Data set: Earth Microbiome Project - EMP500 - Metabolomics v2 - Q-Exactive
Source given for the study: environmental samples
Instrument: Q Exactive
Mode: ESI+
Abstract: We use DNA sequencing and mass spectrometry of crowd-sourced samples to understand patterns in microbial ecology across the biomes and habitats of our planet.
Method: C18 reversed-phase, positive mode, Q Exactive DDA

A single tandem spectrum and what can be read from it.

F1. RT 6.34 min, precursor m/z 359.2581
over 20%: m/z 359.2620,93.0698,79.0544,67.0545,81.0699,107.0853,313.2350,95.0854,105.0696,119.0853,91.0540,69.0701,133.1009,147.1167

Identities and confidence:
F1 (359.2581): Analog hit: 7-ethenyl-1,4a,7-trimethyl-6-oxo-2,3,4,8,8a,9,10,10a-octahydrophenanthrene-1-carboxylic acid | C=CC1(C)CC2CCC3C(C)(C(=O)O)CCCC3(C)C2=CC1=O | [M+H]+ | delta +42.0470 | +C3H6. So [M+H]+ of C23H34O3. The formula is firmer than the structure.
Peak formulas, by exact mass: 67.0545 = C5H7+; 69.0701 = C5H9+; 79.0544 = C6H7+; 81.0699 = C6H9+; 91.0540 = C7H7+; 93.0698 = C7H9+; 95.0854 = C7H11+; 105.0696 = C8H9+; 107.0853 = C8H11+; 119.0853 = C9H11+; 133.1009 = C10H13+; 147.1167 = C11H15+
